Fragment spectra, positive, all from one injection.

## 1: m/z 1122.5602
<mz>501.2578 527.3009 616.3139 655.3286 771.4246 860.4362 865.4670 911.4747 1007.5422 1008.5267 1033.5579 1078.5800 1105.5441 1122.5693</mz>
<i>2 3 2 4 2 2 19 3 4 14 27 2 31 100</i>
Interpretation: No annotation. Elutes at 5.1 min.

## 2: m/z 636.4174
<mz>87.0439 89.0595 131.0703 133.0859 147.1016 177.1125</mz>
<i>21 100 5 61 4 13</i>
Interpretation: C28H62NO14+; most likely C28H58O14 as [M+NH4]+. No structure assigned. (p = 0.93). Elutes at 5.0 min.
Candidates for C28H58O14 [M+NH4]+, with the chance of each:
  CCOCCOCCOCCOCCOCCOCCOCCOCCOCCOCCOCCOCCOCCO (0.19)
  OCCOCCOCCOCCOCCOCCOCCCCOCCOCCOCCOCCOCCOCCO (in silico) (0.13)
  none of these (0.68)
Peaks:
  87.0439 C4H7O2+
  89.0595 C4H9O2+
  131.0703 C6H11O3+
  147.1016 C7H15O3+
  177.1125 C8H17O4+

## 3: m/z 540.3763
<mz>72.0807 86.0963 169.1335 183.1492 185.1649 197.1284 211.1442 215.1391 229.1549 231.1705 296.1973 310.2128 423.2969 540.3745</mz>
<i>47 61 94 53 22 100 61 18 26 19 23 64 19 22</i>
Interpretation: C27H50N5O6+; most likely C27H49N5O6 as [M+H]+. No structure assigned. (p = 0.96). Elutes at 5.0 min.
Peaks:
  72.0807 C4H10N+
  86.0963 C5H12N+
  169.1335 C9H17N2O+
  183.1492 C10H19N2O+
  185.1649 C10H21N2O+
  197.1284 C10H17N2O2+
  211.1442 C11H19N2O2+
  215.1391 C10H19N2O3+
  229.1549 C11H21N2O3+
  231.1705 C11H23N2O3+
  296.1973 C15H26N3O3+
  310.2128 C16H28N3O3+
  423.2969 C22H39N4O4+
  540.3745 C27H50N5O6+ (precursor)

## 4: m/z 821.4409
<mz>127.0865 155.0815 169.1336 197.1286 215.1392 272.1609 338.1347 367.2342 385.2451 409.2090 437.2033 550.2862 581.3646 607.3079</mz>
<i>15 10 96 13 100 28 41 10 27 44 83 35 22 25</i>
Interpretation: C38H61N8O12+; most likely C38H60N8O12 as [M+H]+. No structure assigned. (p = 0.92). Elutes at 5.0 min.
Candidates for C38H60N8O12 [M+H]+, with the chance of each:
  CC(C)CC(NC(=O)C(NC(=O)C1CCCN1C(=O)C(CCC(=O)O)NC(=O)C1CCC(=O)N1)C(C)C)C(=O)NCC(=O)N1CCCC1C(=O)NC(C(=O)O)C(C)C (in silico) (0.20)
  none of these (0.80)
Peaks:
  127.0865 C6H11N2O+
  155.0815 C7H11N2O2+
  169.1336 C9H17N2O+
  197.1286 C10H17N2O2+
  215.1392 C10H19N2O3+
  607.3079 C28H43N6O9+

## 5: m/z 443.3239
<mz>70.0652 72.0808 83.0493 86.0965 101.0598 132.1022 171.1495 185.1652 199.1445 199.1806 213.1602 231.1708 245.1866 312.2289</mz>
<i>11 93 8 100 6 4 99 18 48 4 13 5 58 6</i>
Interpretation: C22H43N4O5+; most likely C22H42N4O5 as [M+H]+. No structure assigned. (p = 1.00). Elutes at 4.9 min.
Peaks:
  70.0652 C4H8N+
  72.0808 C4H10N+
  83.0493 C5H7O+
  86.0965 C5H12N+
  101.0598 C5H9O2+
  132.1022 C6H14NO2+
  171.1495 C9H19N2O+
  185.1652 C10H21N2O+
  199.1445 C10H19N2O2+
  199.1806 C11H23N2O+
  213.1602 C11H21N2O2+
  231.1708 C11H23N2O3+
  245.1866 C12H25N2O3+
  312.2289 C16H30N3O3+

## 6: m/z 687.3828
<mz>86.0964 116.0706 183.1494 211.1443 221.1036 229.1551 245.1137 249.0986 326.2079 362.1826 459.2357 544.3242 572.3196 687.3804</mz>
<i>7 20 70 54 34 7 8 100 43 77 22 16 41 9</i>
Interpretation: C33H51N8O8+; most likely C33H50N8O8 as [M+H]+. No structure assigned. (p = 0.97). Elutes at 4.9 min.
Candidates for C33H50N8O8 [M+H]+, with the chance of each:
  CC(C)CC(NC(=O)C1CCCN1C(=O)C(CC(C)C)NC(=O)C(Cc1cnc[nH]1)NC(=O)C1CCC(=O)N1)C(=O)N1CCCC1C(=O)O (in silico) (0.07)
  CCC(C)C(NC(=O)C1CCCN1C(=O)C(CC(C)C)NC(=O)C(Cc1cnc[nH]1)NC(=O)C1CCC(=O)N1)C(=O)N1CCCC1C(=O)O (in silico) (0.05)
  none of these (0.88)
Peaks:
  86.0964 C5H12N+
  116.0706 C5H10NO2+
  183.1494 C10H19N2O+
  211.1443 C11H19N2O2+
  221.1036 C10H13N4O2+
  229.1551 C11H21N2O3+
  249.0986 C11H13N4O3+
  459.2357 C22H31N6O5+
  544.3242 C27H42N7O5+
  687.3804 C33H51N8O8+ (precursor)

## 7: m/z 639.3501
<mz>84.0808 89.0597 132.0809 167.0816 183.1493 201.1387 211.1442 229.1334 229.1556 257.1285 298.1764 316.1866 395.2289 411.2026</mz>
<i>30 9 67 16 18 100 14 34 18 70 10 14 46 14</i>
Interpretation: C33H47N6O7+; most likely C33H46N6O7 as [M+H]+. No structure assigned. (p = 0.96). Elutes at 5.0 min.
Peaks:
  84.0808 C5H10N+
  132.0809 C9H10N+
  167.0816 C8H11N2O2+
  183.1493 C10H19N2O+
  201.1387 C13H17N2+
  211.1442 C11H19N2O2+
  229.1334 C14H17N2O+
  229.1556 C11H21N2O3+
  257.1285 C15H17N2O2+
  298.1764 C14H24N3O4+
  316.1866 C14H26N3O5+
  395.2289 C19H31N4O5+
  411.2026 C22H27N4O4+

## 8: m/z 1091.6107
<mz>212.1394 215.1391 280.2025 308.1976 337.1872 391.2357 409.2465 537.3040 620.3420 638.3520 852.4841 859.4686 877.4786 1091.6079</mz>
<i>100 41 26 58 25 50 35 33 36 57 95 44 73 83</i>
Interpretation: Unassigned. Elutes at 4.9 min.

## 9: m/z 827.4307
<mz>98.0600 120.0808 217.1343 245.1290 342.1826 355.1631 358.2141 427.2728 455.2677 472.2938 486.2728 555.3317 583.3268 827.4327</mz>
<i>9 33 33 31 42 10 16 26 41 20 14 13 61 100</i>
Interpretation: C40H59N8O11+; most likely C40H58N8O11 as [M+H]+. No structure assigned. (p = 0.91). Elutes at 5.1 min.
Peaks:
  98.0600 C5H8NO+
  120.0808 C8H10N+
  217.1343 C13H17N2O+
  245.1290 C14H17N2O2+
  355.1631 C16H19N8O2+
  827.4327 C40H59N8O11+ (precursor)

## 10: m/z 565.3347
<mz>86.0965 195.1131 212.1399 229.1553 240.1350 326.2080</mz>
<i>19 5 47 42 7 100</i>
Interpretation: C27H45N6O7+; most likely C27H44N6O7 as [M+H]+. No structure assigned. (p = 0.94). Elutes at 5.0 min.
Peaks:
  86.0965 C5H12N+
  195.1131 C10H15N2O2+
  212.1399 C10H18N3O2+
  229.1553 C11H21N2O3+
  240.1350 C11H18N3O3+
  326.2080 C16H28N3O4+

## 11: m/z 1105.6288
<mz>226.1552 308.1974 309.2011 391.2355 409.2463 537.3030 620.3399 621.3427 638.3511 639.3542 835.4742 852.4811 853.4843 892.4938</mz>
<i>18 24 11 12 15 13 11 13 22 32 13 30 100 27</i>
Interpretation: Unassigned. Elutes at 5.1 min.

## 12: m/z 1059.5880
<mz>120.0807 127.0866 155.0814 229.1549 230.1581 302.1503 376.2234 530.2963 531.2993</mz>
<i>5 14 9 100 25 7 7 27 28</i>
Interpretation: Ion formula C54H79N10O12+; adduct and structure open. Class: Polypeptides. (p = 0.98). Elutes at 5.0 min.
Candidates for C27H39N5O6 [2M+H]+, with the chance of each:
  CCC(C)C(NC(=O)C1CCCN1C(=O)C(Cc1ccccc1)NC(=O)C1CCCN1C(=O)CN)C(=O)O (0.30)
  CC(C)CC(NC(=O)C1CCCN1C(=O)C(Cc1ccccc1)NC(=O)C1CCCN1C(=O)CN)C(=O)O (0.19)
  none of these (0.51)
Peaks:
  120.0807 C8H10N+
  127.0866 C6H11N2O+
  155.0814 C7H11N2O2+
  229.1549 C11H21N2O3+
  302.1503 C16H20N3O3+

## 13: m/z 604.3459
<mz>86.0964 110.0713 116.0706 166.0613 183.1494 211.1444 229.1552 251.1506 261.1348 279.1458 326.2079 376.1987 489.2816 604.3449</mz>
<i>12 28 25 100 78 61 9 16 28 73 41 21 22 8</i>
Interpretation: C29H46N7O7+; most likely C29H45N7O7 as [M+H]+. No structure assigned. (p = 0.99). Elutes at 5.0 min.
Peaks:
  86.0964 C5H12N+
  110.0713 C5H8N3+
  116.0706 C5H10NO2+
  166.0613 C7H8N3O2+
  183.1494 C10H19N2O+
  211.1444 C11H19N2O2+
  229.1552 C11H21N2O3+
  251.1506 C12H19N4O2+
  261.1348 C13H17N4O2+
  279.1458 C13H19N4O3+
  376.1987 C18H26N5O4+
  489.2816 C24H37N6O5+
  604.3449 C29H46N7O7+ (precursor)

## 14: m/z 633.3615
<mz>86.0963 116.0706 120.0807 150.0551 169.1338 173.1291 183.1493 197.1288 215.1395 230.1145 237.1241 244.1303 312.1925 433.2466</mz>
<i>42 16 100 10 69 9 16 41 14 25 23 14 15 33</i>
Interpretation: C31H49N6O8+; most likely C31H48N6O8 as [M+H]+. No structure assigned. (p = 0.96). Elutes at 4.9 min.
Peaks:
  86.0963 C5H12N+
  116.0706 C5H10NO2+
  120.0807 C8H10N+
  150.0551 C8H8NO2+
  169.1338 C9H17N2O+
  173.1291 C8H17N2O2+
  183.1493 C10H19N2O+
  197.1288 C10H17N2O2+
  215.1395 C10H19N2O3+
  230.1145 C9H16N3O4+
  237.1241 C12H17N2O3+
  312.1925 C15H26N3O4+

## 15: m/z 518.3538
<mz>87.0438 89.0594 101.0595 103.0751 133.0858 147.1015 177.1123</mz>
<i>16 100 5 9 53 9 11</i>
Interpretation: C23H52NO11+; most likely C23H48O11 as [M+NH4]+. No structure assigned. Class: Organooxygen compounds. (p = 0.96). Elutes at 5.0 min.
Peaks:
  87.0438 C4H7O2+
  89.0594 C4H9O2+
  101.0595 C5H9O2+
  103.0751 C5H11O2+
  147.1015 C7H15O3+
  177.1123 C8H17O4+

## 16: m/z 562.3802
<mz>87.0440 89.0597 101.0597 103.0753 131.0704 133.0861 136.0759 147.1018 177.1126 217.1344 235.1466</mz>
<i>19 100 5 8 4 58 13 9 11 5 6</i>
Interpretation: C25H56NO12+; most likely C25H52O12 as [M+NH4]+. No structure assigned. Class: Organooxygen compounds. (p = 0.97). Elutes at 5.1 min.
Candidates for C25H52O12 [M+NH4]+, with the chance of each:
  CC(C)OCCOCCOCCOCCOCCOCCOCCOCCOCCOCCOCCO (0.06)
  CCOCCOCCOCCOCCOCCOCCOCCOCCOCCOCCOCCOC (0.05)
  CC(COCCOCCOCCOCCOCCO)OCC(C)OCC(C)OCCOCCOCCO (in silico) (0.04)
  none of these (0.85)
Peaks:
  87.0440 C4H7O2+
  89.0597 C4H9O2+
  101.0597 C5H9O2+
  103.0753 C5H11O2+
  131.0704 C6H11O3+
  147.1018 C7H15O3+
  177.1126 C8H17O4+

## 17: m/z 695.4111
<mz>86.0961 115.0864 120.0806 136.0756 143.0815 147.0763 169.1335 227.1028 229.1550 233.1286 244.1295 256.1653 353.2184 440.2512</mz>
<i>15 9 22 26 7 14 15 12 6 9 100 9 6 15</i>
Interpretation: C32H55N8O9+; most likely C32H54N8O9 as [M+H]+. No structure assigned. Class: Polypeptides. (p = 0.96). Elutes at 5.0 min.
Peaks:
  86.0961 C5H12N+
  115.0864 C5H11N2O+
  120.0806 C8H10N+
  136.0756 C8H10NO+
  143.0815 C6H11N2O2+
  147.0763 C5H11N2O3+
  169.1335 C9H17N2O+
  227.1028 C10H15N2O4+
  229.1550 C11H21N2O3+
  233.1286 C13H17N2O2+
  244.1295 C10H18N3O4+
  256.1653 C12H22N3O3+
  440.2512 C20H34N5O6+

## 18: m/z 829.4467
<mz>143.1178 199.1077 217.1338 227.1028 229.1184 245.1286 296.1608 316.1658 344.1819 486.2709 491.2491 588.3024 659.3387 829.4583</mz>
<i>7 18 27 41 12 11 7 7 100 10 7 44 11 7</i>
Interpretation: C40H61N8O11+; most likely C40H60N8O11 as [M+H]+. No structure assigned. Class: Polypeptides. (p = 0.94). Elutes at 4.9 min.
Peaks:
  143.1178 C7H15N2O+
  199.1077 C9H15N2O3+
  217.1338 C13H17N2O+
  227.1028 C10H15N2O4+
  229.1184 C10H17N2O4+
  245.1286 C14H17N2O2+
  316.1658 C17H22N3O3+
  588.3024 C29H42N5O8+

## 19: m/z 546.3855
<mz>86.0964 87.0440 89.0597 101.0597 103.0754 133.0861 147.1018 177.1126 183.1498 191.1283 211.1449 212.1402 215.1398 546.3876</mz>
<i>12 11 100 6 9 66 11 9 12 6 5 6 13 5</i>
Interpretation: C25H56NO11+; most likely C25H52O11 as [M+NH4]+. No structure assigned. (p = 0.91). Elutes at 5.0 min.
Candidates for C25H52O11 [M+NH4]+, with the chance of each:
  CC(CO)OCC(C)OCC(C)OCC(C)OCC(C)OCCOCCOCCOCCOCCO (in silico) (0.11)
  CC(O)COC(C)COC(C)COC(C)COC(C)COCCOCCOCCOCCOCCO (in silico) (0.05)
  none of these (0.84)
Peaks:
  87.0440 C4H7O2+
  89.0597 C4H9O2+
  101.0597 C5H9O2+
  103.0754 C5H11O2+
  147.1018 C7H15O3+
  177.1126 C8H17O4+
  191.1283 C9H19O4+
  546.3876 C25H56NO11+ (precursor)

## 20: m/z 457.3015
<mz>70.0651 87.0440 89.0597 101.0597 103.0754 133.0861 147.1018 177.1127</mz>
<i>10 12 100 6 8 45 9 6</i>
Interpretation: Ion formula C21H45O10+; adduct and structure open. (p = 0.98). Elutes at 4.9 min.
Peaks:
  87.0440 C4H7O2+
  89.0597 C4H9O2+
  101.0597 C5H9O2+
  103.0754 C5H11O2+
  147.1018 C7H15O3+
  177.1127 C8H17O4+

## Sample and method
Organism or sample type: Escherichia coli
Instrument: Orbitrap ID-X
Extract: XAD resin
Method: Orbitrap ID-X LC-MS/MS
Title: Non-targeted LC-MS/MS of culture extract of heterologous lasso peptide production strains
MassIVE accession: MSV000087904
